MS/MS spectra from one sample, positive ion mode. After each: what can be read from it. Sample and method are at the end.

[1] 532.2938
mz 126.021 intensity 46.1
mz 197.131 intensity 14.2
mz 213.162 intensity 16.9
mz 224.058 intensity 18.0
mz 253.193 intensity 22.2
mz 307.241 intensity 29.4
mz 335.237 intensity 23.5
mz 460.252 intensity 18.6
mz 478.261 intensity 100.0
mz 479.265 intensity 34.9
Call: Peaks explained: 478.261 C26H40NO5S+, 307.241 C23H31+, 126.021 C2H8NO3S+. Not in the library, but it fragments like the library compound (CC(CCC(O)C(C)C(=O)NCCS(=O)(=O)O)C1CCC2C3C(O)CC4CC(O)CCC4(C)C3CC(O)C12C) offset by -42.0470 = -C3H6. That gives C26H45NO8S ([M+H]+). Treat the relationship as a lead only. RT = 248 s

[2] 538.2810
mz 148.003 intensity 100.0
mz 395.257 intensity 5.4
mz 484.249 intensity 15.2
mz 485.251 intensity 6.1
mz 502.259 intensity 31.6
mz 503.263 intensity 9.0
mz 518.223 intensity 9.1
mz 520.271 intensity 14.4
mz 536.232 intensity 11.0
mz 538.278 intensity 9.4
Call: Ion C26H45NNaO7S+, likely [M+Na]+ of C26H45NO7S; structure open. Confidence 0.99. RT = 241 s.
Possible structures for C26H45NO7S [M+Na]+ (probability): taurohyocholic acid, CC(CCC(=O)NCCS(=O)(=O)O)C1CCC2C3C(O)C(O)C4CC(O)CCC4(C)C3CCC12C, p=30% | CC(CCC(=O)NCCS(=O)(=O)O)C1CCC2C3C(O)CC4CC(O)CCC4(C)C3C(O)CC12C, p=4% | CC(CCC(=O)NCCS(=O)(=O)O)C1CCC2C3CC(O)C4CC(O)CCC4(C)C3CC(O)C12C, p=4% | something else, p=62%

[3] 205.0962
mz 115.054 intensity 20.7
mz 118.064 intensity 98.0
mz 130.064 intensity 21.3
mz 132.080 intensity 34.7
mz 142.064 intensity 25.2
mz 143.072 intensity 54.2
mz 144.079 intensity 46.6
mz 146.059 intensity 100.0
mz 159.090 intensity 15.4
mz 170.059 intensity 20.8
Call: Fragments: 146.059 C9H8NO+, 144.079 C10H10N+, 142.064 C10H8N+, 132.080 C9H10N+, 130.064 C9H8N+, 118.064 C8H8N+. Putatively Tryptophan (C11H12N2O2, [M+H]+): NC(Cc1c[nH]c2ccccc12)C(=O)O. RT = 59 s

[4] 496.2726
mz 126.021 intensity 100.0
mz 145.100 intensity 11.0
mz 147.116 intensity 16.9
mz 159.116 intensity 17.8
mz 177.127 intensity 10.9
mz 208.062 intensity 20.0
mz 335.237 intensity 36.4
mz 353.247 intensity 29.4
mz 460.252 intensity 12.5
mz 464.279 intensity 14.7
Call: Fragment formulas: 353.247 C21H37O2S+, 335.237 C21H35OS+, 208.062 C7H14NO4S+, 126.021 C2H8NO3S+. Ion formula C26H42NO6S+; adduct and structure open. Class: Steroids and steroid derivatives. Confidence 1.00. RT = 252 s

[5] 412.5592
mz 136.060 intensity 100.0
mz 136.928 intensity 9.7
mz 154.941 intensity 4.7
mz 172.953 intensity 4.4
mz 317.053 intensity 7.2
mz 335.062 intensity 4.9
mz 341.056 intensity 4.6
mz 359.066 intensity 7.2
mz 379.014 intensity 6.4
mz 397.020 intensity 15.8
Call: No confident match or formula. RT = 144 s

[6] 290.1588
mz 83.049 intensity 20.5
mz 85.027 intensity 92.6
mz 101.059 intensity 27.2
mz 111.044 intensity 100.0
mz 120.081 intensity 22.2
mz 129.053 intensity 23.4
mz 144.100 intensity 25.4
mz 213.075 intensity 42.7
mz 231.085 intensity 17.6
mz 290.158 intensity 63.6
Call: Fragment formulas: 213.075 C10H13O5+, 111.044 C6H7O2+, 85.027 C4H5O2+. Fragments are those of a acylcarnitine. Mass fits CAR 6:1;O2, C13H23NO6, as [M+H]+. The places of the oxygens and of any double bond are not determined. RT = 35 s

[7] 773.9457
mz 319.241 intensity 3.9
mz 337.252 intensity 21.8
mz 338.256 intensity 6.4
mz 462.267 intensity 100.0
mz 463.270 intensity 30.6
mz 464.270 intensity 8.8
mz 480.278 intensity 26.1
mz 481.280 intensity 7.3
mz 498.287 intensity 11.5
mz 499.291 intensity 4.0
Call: No annotation. RT = 264 s

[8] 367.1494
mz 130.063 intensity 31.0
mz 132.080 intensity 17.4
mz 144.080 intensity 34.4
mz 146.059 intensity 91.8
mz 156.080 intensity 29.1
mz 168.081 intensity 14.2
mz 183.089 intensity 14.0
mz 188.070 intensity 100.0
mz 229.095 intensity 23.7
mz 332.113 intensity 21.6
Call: Peaks explained: 188.070 C11H10NO2+, 146.059 C9H8NO+. Level 2: 1-beta-D-Glucopyranosyl-L-tryptophan | C17H22N2O7 | [M+H]+ | c1ccc2c(c1)c(CC(N)C(=O)O)cn2C1OC(CO)C(O)C(O)C1O. RT = 54 s

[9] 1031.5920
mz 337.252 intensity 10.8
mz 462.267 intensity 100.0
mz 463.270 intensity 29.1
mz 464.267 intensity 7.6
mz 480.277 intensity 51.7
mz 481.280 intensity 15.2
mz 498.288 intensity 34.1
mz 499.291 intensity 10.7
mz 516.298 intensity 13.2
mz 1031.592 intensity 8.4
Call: Ion formula C52H91N2O14S2+; adduct and structure open. Confidence 1.00. RT = 263 s

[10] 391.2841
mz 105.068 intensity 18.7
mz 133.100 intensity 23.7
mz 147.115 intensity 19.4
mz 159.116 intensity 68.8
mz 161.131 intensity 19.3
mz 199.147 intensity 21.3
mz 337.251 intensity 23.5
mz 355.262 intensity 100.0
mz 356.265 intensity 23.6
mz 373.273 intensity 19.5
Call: Fragment formulas: 355.262 C24H35O2+, 337.251 C24H33O+, 159.116 C12H15+, 133.100 C10H13+. Ion C24H39O4+, likely [M+H]+ of C24H38O4; structure open. Confidence 0.80. RT = 297 s.
Possible structures for C24H38O4 [M+H]+ (probability): CC(CCC(=O)O)C1CCC2C3CC(=O)C4CC(O)CCC4(C)C3CCC12C, p=9% | 3beta,7beta-Dihydroxychol-5-en-24-oic Acid, CC(CCC(=O)O)C1CCC2C3C(O)C=C4CC(O)CCC4(C)C3CCC12C, p=5% | something else, p=86%

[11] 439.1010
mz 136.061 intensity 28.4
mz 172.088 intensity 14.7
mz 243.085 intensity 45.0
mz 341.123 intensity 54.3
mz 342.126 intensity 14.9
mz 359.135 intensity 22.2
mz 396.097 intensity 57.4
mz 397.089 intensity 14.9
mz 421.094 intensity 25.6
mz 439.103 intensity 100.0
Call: Precursor ion composition C15H17FN8O5P+; no structure assigned. RT = 144 s

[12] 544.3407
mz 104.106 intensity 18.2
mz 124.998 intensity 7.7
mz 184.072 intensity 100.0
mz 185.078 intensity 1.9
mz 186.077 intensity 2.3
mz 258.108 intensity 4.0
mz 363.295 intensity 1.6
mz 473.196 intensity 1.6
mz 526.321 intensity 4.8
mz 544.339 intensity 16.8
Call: Peaks explained: 258.108 C8H21NO6P+, 184.072 C5H15NO4P+, 104.106 C5H14NO+. Lipid: LPC 20:4 (C28H50NO7P, [M+H]+). RT = 379 s

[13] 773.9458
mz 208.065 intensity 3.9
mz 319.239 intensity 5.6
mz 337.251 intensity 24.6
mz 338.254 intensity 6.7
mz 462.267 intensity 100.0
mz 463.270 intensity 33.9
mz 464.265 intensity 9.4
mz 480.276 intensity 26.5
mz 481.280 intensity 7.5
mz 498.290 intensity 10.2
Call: Unassigned. RT = 266 s

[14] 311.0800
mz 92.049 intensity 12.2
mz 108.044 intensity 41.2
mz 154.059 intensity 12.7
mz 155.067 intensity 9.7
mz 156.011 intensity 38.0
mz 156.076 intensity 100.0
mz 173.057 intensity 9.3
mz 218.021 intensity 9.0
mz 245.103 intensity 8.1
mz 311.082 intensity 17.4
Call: Fragments: 218.021 C6H8N3O4S+, 156.076 C6H10N3O2+, 156.011 C6H6NO2S+, 108.044 C6H6NO+, 92.049 C6H6N+. Sulfadimethoxine, C12H14N4O4S, [M+H]+, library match (level 2). SMILES c1(NS(=O)(=O)c2ccc(N)cc2)cc(OC)nc(OC)n1 Alternative with the same formula: Sulfadoxine (COc1ncnc(NS(=O)(=O)c2ccc(N)cc2)c1OC). RT = 234 s

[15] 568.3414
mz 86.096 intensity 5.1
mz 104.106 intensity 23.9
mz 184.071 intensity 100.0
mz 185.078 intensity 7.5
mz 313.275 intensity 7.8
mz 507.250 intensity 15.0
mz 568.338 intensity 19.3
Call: Fragment formulas: 184.071 C5H15NO4P+, 104.106 C5H14NO+, 86.096 C5H12N+. Level 3: LPC 22:6 | C30H50NO7P | [M+H]+. Double-bond position and branching are not determined. RT = 380 s

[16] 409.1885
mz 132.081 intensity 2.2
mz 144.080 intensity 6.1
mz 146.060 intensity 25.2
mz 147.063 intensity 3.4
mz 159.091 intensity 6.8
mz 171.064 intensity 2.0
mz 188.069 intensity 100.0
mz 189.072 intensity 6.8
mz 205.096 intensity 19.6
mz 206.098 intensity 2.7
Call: Fragments: 205.096 C11H13N2O2+, 188.069 C11H10NO2+, 159.091 C10H11N2+, 146.060 C9H8NO+, 144.080 C10H10N+. Ion formula C22H25N4O4+; adduct and structure open. Class: Indoles and derivatives. Confidence 0.99. RT = 58 s.
Possible structures for C11H12N2O2 [2M+H]+ (probability): Tryptophan, NC(Cc1c[nH]c2ccccc12)C(=O)O, p=30% | something else, p=70%

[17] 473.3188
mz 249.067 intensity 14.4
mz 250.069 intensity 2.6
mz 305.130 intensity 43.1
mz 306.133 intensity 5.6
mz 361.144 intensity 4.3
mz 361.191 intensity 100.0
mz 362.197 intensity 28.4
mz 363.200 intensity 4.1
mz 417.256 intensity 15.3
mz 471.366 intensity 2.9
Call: Ion C29H46O3P+, likely [M+H]+ of C29H45O3P; structure open. Confidence 0.94. RT = 559 s.
Possible structures for C29H45O3P [M+H]+ (probability): CC(C)(C)c1ccc(OP(C)(=O)Oc2ccc(C(C)(C)C)cc2C(C)(C)C)c(C(C)(C)C)c1, p=25% | bis(2,4-ditert-butylphenyl) methyl phosphite, COP(Oc1ccc(C(C)(C)C)cc1C(C)(C)C)Oc1ccc(C(C)(C)C)cc1C(C)(C)C, p=14% | Cc1cc(C(C)(C)C)c(OP(O)Oc2ccc(C(C)(C)C)cc2C(C)(C)C)c(C(C)(C)C)c1, p=11% | something else, p=50%

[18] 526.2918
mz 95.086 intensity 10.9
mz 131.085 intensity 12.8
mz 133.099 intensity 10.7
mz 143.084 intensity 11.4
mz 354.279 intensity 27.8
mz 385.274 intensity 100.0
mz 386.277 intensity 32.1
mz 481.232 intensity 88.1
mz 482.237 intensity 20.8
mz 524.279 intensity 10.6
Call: Peaks explained: 481.232 C25H38O7P+, 143.084 C11H11+, 131.085 C10H11+. lysophosphatidylethanolamine; LPE 22:6; C27H44NO7P; [M+H]+. RT = 377 s

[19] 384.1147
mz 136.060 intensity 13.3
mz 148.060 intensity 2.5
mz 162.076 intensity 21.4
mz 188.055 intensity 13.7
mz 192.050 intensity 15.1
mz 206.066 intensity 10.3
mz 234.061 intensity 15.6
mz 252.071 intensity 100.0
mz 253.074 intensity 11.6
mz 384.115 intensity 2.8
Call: Fragments: 252.071 C9H10N5O4+, 234.061 C9H8N5O3+, 206.066 C8H8N5O2+, 192.050 C7H6N5O2+, 188.055 C8H6N5O+, 162.076 C7H8N5+. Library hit: S-N6-succinyladenosine; C14H17N5O8; [M+H]+; O=C(O)CC(Nc1ncnc2c1ncn2C1OC(CO)C(O)C1O)C(=O)O. Stereochemistry is not determined. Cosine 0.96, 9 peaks. RT = 43 s

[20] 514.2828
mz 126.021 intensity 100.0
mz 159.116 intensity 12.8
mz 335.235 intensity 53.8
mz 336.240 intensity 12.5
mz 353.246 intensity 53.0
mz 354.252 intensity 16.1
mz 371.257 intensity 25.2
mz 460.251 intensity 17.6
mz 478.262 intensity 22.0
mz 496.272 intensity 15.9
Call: Assigned ions: 353.246 C24H33O2+, 335.235 C24H31O+, 126.021 C2H8NO3S+. Level 3: related to the [M+H-H2O]+ ion of taurohyocholic acid, CC(CCC(=O)NCCS(=O)(=O)O)C1CCC2C3C(O)C(O)C4CC(O)CCC4(C)C3CCC12C, with +O (+15.9949 Da). Ion formula C26H44NO7S+. Reads as an extra oxygen (hydroxylated or oxidized form). Treat the relationship as a lead only. RT = 252 s

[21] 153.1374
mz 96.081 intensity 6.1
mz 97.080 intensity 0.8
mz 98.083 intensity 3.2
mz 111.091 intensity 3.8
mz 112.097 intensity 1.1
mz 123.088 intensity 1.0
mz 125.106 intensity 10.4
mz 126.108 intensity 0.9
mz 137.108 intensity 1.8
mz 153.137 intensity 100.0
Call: Fragment formulas: 125.106 C7H13N2+, 111.091 C6H11N2+, 96.081 C6H10N+. Ion formula C9H17N2+; adduct and structure open. Class: Azepanes. Confidence 1.00. RT = 729 s

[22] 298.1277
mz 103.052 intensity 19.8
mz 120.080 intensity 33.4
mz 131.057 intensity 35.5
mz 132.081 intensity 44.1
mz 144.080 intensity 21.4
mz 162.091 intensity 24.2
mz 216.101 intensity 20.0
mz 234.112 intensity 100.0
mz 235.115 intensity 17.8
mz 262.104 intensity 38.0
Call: Main product ions: 262.104 C14H16NO4+, 234.112 C13H16NO3+, 132.081 C9H10N+. Ion C14H20NO6+, likely [M+H]+ of C14H19NO6; structure open. Confidence 0.99. RT = 37 s.
Possible structures for C14H19NO6 [M+H]+ (probability): O=C(O)C(Cc1ccccc1)NCC1(O)OCC(O)C1O, p=28% | O=CC(NC(Cc1ccccc1)C(=O)O)C(O)C(O)CO (in silico), p=5% | O=C(O)C(Cc1ccccc1)N=CC(O)C(O)C(O)CO (in silico), p=3% | something else, p=64%

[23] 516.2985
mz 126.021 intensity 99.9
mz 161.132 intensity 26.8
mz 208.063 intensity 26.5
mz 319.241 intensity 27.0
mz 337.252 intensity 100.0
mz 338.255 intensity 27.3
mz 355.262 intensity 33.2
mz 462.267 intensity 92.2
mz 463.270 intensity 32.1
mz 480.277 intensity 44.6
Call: Fragment formulas: 337.252 C24H33O+, 126.021 C2H8NO3S+. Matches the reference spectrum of taurohyocholic acid. Formula C26H45NO7S, ion [M+H]+, structure CC(CCC(=O)NCCS(=O)(=O)O)C1CCC2C3C(O)C(O)C4CC(O)CCC4(C)C3CCC12C. RT = 240 s

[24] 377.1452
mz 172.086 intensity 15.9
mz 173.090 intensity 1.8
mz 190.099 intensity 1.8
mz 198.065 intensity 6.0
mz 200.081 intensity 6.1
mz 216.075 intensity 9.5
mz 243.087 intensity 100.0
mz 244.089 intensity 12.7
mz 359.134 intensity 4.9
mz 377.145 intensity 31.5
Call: Fragments: 243.087 C12H11N4O2+, 172.086 C10H10N3+. Level 2: Riboflavin | C17H20N4O6 | [M+H]+ | Cc1cc2nc3c(=O)[nH]c(=O)nc-3n(CC(O)C(O)C(O)CO)c2cc1C Stereochemistry is not determined. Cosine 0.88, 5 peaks. RT = 168 s

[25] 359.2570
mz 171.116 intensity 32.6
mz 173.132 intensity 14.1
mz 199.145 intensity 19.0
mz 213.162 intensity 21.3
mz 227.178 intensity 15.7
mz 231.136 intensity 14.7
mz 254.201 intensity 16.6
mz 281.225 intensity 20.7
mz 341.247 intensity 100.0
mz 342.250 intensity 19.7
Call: Fragments: 341.247 C23H33O2+, 213.162 C16H21+, 171.116 C13H15+. C23H38O5, [M+H-2H2O]+, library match (level 2). SMILES CC(CC(=O)O)C1CCC2C3C(O)CC4CC(O)CCC4(C)C3CC(O)C12C. RT = 291 s

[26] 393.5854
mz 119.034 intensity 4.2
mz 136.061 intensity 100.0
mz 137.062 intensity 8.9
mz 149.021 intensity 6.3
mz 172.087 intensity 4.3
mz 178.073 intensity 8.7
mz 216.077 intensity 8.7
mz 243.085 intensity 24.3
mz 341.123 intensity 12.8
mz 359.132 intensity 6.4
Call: Not annotated. RT = 147 s

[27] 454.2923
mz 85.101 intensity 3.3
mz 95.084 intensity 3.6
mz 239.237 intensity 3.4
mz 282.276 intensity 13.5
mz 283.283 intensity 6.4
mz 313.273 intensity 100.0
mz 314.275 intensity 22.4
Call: Peaks explained: 313.273 C19H37O3+, 282.276 C18H36NO+. Lipid: LPE 16:0 (C21H44NO7P, [M+H]+). RT = 388 s

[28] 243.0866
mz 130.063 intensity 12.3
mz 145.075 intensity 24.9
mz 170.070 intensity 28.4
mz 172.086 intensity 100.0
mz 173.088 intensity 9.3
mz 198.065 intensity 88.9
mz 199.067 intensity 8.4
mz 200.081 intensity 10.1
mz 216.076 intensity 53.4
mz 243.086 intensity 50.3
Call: Neutral formula C12H10N4O2 ([M+H]+); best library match lumichrome, SMILES Cc1cc2nc3[nH]c(=O)[nH]c(=O)c3nc2cc1C. RT = 211 s

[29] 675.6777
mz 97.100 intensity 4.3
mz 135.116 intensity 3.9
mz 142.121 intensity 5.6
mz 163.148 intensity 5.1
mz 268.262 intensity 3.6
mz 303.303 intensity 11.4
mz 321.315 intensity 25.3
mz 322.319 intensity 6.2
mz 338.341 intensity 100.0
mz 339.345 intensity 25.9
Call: Peaks explained: 338.341 C22H44NO+, 321.315 C22H41O+. Ion formula C44H87N2O2+; adduct and structure open. Confidence 1.00. RT = 554 s

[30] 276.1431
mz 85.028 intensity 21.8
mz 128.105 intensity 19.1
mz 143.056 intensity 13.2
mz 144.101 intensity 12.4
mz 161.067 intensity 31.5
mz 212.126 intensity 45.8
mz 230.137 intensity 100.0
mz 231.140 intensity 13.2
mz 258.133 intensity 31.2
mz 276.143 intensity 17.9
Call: Ion formula C12H22NO6+; adduct and structure open. Confidence 1.00. RT = 24 s

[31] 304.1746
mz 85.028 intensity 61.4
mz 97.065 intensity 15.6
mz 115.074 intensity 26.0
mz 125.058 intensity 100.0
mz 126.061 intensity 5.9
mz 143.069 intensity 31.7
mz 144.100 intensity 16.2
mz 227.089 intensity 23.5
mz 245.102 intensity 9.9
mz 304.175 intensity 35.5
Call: CAR 7:1;O2, C14H25NO6, [M+H]+; acylcarnitine by its class-specific fragments. Only the carbons, unsaturation and extra oxygens of the chain are known. RT = 67 s

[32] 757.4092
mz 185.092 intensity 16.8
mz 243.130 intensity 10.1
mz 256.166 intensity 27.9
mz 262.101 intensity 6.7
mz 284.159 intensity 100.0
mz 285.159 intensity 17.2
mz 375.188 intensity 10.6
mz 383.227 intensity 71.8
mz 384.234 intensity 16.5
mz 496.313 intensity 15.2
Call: Unassigned. RT = 209 s

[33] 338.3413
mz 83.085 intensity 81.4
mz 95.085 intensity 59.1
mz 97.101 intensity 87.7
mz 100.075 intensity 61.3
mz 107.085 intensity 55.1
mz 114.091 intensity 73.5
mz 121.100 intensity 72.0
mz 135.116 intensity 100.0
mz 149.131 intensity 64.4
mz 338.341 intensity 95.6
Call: Peaks explained: 149.131 C11H17+, 135.116 C10H15+, 121.100 C9H13+, 114.091 C6H12NO+, 97.101 C7H13+, 83.085 C6H11+. Ion formula C22H44NO+; adduct and structure open. Confidence 1.00. RT = 554 s

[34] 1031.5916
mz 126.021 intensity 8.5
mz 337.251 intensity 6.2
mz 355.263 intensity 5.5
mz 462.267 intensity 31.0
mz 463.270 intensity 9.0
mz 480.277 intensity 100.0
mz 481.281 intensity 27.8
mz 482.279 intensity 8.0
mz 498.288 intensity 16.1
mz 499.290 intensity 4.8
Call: Main product ions: 355.263 C21H39O2S+, 126.021 C2H8NO3S+. Ion formula C52H91N2O14S2+; adduct and structure open. Confidence 1.00. RT = 243 s.
Possible structures for C26H45NO7S [2M+H]+ (probability): taurohyocholic acid, CC(CCC(=O)NCCS(=O)(=O)O)C1CCC2C3C(O)C(O)C4CC(O)CCC4(C)C3CCC12C, p=30% | something else, p=70%

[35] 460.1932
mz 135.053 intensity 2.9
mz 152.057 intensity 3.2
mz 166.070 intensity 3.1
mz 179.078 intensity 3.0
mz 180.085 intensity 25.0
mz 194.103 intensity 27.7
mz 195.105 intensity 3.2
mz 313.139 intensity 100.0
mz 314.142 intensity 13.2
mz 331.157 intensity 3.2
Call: Main product ions: 313.139 C15H17N6O2+, 194.103 C8H12N5O+, 180.085 C6H14NO5+. 5-methyltetrahydrofolic acid, CN1c2c(nc(N)[nH]c2=O)NCC1CNc1ccc(C(=O)NC(CCC(=O)O)C(=O)O)cc1; C20H25N7O6, [M+H]+. No standard was run. Confidence 0.92. RT = 49 s.
Possible structures for C20H25N7O6 [M+H]+ (probability): 5-methyltetrahydrofolic acid, CN1c2c(nc(N)[nH]c2=O)NCC1CNc1ccc(C(=O)NC(CCC(=O)O)C(=O)O)cc1, p=92% | something else, p=8%

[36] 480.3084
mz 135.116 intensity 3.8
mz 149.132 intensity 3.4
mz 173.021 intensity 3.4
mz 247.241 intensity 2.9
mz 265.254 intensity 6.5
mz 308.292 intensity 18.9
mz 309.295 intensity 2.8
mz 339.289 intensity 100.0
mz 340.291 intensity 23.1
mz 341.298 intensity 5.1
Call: [M+H]+ of LPE 18:1, C23H46NO7P (rule-based lipid annotation). RT = 397 s

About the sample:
Organism or sample type: Mus musculus
MS platform: impact
Sample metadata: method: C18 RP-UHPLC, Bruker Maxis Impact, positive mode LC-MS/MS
Tags: GNPS, Metabolomics, mus musculus
Repository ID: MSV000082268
